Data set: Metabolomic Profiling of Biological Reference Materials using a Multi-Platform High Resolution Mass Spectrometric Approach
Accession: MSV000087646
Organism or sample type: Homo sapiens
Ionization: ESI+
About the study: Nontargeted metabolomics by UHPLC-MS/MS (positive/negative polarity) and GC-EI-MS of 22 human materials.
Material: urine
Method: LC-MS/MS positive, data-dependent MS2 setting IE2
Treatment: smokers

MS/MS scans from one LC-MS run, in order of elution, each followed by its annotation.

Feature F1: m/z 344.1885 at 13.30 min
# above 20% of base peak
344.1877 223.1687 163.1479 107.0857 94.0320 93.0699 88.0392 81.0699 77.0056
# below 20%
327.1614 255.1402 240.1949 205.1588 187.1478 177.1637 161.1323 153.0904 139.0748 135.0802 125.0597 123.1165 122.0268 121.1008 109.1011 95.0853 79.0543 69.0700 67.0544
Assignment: Ion C17H30NO4S+, likely [M+H]+ of C17H29NO4S; structure open. (p = 0.82).
Annotated peaks: m/z 344.1877 precursor; m/z 327.1614 C17H27O4S+ (loss of NH3); m/z 255.1402 C14H23O2S+ (loss of C3H7NO2); m/z 240.1949 C14H26NO2+; m/z 223.1687 C14H23O2+; m/z 205.1588 C14H21O+; m/z 187.1478 C14H19+; m/z 177.1637 C13H21+; m/z 163.1479 C12H19+; m/z 161.1323 C12H17+; m/z 153.0904 C9H13O2+; m/z 139.0748 C8H11O2+; m/z 135.0802 C9H11O+; m/z 125.0597 C7H9O2+; m/z 123.1165 C9H15+; m/z 122.0268 C3H8NO2S+; m/z 121.1008 C9H13+; m/z 109.1011 C8H13+; m/z 107.0857 C8H11+; m/z 95.0853 C7H11+; m/z 94.0320 C2H8NOS+; m/z 93.0699 C7H9+; m/z 88.0392 C3H6NO2+; m/z 81.0699 C6H9+; m/z 79.0543 C6H7+; m/z 77.0056 C2H5OS+; m/z 69.0700 C5H9+; m/z 67.0544 C5H7+

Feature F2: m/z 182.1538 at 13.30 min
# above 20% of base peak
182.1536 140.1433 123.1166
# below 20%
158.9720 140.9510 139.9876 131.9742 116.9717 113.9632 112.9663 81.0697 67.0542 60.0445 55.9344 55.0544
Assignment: Ion C11H20NO+, likely [M+H]+ of C11H19NO; structure open. (p = 0.97).
Annotated peaks: m/z 182.1536 precursor; m/z 140.1433 C9H18N+ (loss of C2H2O); m/z 123.1166 C9H15+ (loss of C2H5NO); m/z 81.0697 C6H9+; m/z 67.0542 C5H7+; m/z 60.0445 C2H6NO+; m/z 55.0544 C4H7+

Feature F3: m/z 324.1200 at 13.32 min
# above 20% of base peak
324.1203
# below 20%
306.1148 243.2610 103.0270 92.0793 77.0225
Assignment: No confident match or formula.

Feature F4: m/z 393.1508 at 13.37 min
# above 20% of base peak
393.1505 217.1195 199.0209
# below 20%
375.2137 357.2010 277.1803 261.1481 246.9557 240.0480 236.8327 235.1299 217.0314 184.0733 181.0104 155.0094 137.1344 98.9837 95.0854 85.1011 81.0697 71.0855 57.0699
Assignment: Ion C18H26NaO8+, likely [M+Na]+ of C18H26O8; structure open. Class: Organooxygen compounds. (p = 0.99).
Annotated peaks: m/z 393.1505 precursor; m/z 217.1195 C12H18NaO2+; m/z 199.0209 C6H8NaO6+; m/z 181.0104 C6H6NaO5+

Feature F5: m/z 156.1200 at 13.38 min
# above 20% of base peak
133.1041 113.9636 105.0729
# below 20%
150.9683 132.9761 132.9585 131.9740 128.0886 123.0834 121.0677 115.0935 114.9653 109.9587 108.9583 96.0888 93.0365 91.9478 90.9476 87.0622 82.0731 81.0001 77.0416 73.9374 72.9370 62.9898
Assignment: Unassigned.

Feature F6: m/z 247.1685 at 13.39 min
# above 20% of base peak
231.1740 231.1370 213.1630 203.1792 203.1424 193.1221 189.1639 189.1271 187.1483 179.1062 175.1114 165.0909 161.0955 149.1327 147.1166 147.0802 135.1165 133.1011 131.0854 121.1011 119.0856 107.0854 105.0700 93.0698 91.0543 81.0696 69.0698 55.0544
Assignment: The ion is C16H23O2+. (p = 0.92).
Annotated peaks: m/z 231.1370 C15H19O2+ (loss of CH4); m/z 203.1792 C15H23+ (loss of CO2); m/z 203.1424 C14H19O+ (loss of C2H4O); m/z 193.1221 C12H17O2+ (loss of C4H6); m/z 189.1639 C14H21+ (loss of C2H2O2); m/z 189.1271 C13H17O+ (loss of C3H6O); m/z 187.1483 C14H19+ (loss of C2H4O2); m/z 179.1062 C11H15O2+ (loss of C5H8); m/z 175.1114 C12H15O+ (loss of C4H8O); m/z 165.0909 C10H13O2+ (loss of C6H10); m/z 161.0955 C11H13O+ (loss of C5H10O); m/z 149.1327 C11H17+ (loss of C5H6O2); m/z 147.1166 C11H15+; m/z 147.0802 C10H11O+; m/z 135.1165 C10H15+; m/z 133.1011 C10H13+; m/z 131.0854 C10H11+; m/z 121.1011 C9H13+; m/z 119.0856 C9H11+; m/z 107.0854 C8H11+; m/z 105.0700 C8H9+; m/z 93.0698 C7H9+; m/z 91.0543 C7H7+; m/z 81.0696 C6H9+; m/z 69.0698 C5H9+; m/z 55.0544 C4H7+

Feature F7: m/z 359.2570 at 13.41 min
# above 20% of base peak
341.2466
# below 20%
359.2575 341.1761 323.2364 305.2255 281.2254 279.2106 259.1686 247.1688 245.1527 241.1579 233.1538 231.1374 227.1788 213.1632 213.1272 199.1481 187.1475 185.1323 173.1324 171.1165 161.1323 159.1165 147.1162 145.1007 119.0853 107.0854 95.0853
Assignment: The ion is C23H35O3+. Class: Steroids and steroid derivatives. (p = 1.00).
Annotated peaks: m/z 359.2575 precursor; m/z 341.2466 C23H33O2+ (loss of H2O); m/z 323.2364 C23H31O+ (loss of 2 H2O); m/z 281.2254 C21H29+ (loss of C2H6O3); m/z 231.1374 C15H19O2+; m/z 213.1272 C15H17O+

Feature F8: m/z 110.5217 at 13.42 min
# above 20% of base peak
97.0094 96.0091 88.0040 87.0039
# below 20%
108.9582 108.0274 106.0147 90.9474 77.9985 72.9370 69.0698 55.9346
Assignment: Not annotated.

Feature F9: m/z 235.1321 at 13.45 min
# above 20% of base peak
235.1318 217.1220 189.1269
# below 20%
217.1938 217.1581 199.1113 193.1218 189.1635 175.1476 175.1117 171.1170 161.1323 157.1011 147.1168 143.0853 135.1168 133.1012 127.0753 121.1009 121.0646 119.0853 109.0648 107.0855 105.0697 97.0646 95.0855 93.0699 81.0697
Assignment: The ion is C14H19O3+. (p = 1.00).
Annotated peaks: m/z 235.1318 precursor; m/z 217.1220 C14H17O2+ (loss of H2O); m/z 199.1113 C14H15O+ (loss of 2 H2O); m/z 193.1218 C12H17O2+ (loss of C2H2O); m/z 189.1269 C13H17O+ (loss of CH2O2); m/z 175.1117 C12H15O+ (loss of C2H4O2); m/z 171.1170 C13H15+ (loss of CH2O2 + H2O); m/z 161.1323 C12H17+ (loss of C2H2O3); m/z 157.1011 C12H13+ (loss of C2H6O3); m/z 147.1168 C11H15+ (loss of C3H4O3); m/z 143.0853 C11H11+ (loss of C3H8O3); m/z 135.1168 C10H15+; m/z 133.1012 C10H13+; m/z 127.0753 C7H11O2+; m/z 121.1009 C9H13+; m/z 121.0646 C8H9O+; m/z 119.0853 C9H11+; m/z 109.0648 C7H9O+; m/z 107.0855 C8H11+; m/z 105.0697 C8H9+; m/z 97.0646 C6H9O+; m/z 95.0855 C7H11+; m/z 93.0699 C7H9+; m/z 81.0697 C6H9+

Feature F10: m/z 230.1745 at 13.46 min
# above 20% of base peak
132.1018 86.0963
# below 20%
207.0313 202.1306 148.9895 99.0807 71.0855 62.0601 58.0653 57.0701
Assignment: Ion C12H24NO3+, likely [M+H]+ of C12H23NO3; structure open. Class: Carboxylic acids and derivatives. (p = 0.96).
Annotated peaks: m/z 132.1018 C6H14NO2+ (loss of C6H10O); m/z 99.0807 C6H11O+; m/z 86.0963 C5H12N+; m/z 71.0855 C5H11+; m/z 62.0601 C2H8NO+; m/z 58.0653 C3H8N+; m/z 57.0701 C4H9+

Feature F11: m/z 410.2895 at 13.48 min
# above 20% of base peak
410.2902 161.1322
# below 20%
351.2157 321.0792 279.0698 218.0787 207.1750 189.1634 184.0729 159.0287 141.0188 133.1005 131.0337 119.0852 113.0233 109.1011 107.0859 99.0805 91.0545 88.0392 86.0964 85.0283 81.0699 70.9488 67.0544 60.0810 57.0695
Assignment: Fragments are those of a acylcarnitine. Mass fits CAR 16:3;O, C23H39NO5, as [M+H]+. The places of the oxygens and of any double bond are not determined.
Annotated peaks: m/z 410.2902 precursor; m/z 351.2157 C20H31O5+ (loss of C3H9N); m/z 189.1634 C14H21+; m/z 184.0729 C9H12O4+•; m/z 161.1322 C12H17+; m/z 159.0287 C6H7O5+; m/z 141.0188 C6H5O4+; m/z 133.1005 C10H13+; m/z 131.0337 C5H7O4+; m/z 119.0852 C9H11+; m/z 113.0233 C5H5O3+; m/z 109.1011 C8H13+; m/z 107.0859 C8H11+; m/z 99.0805 C6H11O+; m/z 91.0545 C7H7+; m/z 88.0392 C3H6NO2+; m/z 86.0964 C5H12N+; m/z 85.0283 C4H5O2+; m/z 81.0699 C6H9+; m/z 67.0544 C5H7+; m/z 60.0810 C3H10N+; m/z 57.0695 C4H9+

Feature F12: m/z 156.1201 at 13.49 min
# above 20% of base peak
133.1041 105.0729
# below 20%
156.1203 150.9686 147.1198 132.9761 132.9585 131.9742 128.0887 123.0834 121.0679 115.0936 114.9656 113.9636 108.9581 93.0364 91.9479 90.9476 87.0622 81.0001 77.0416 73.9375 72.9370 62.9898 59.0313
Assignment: Not annotated.
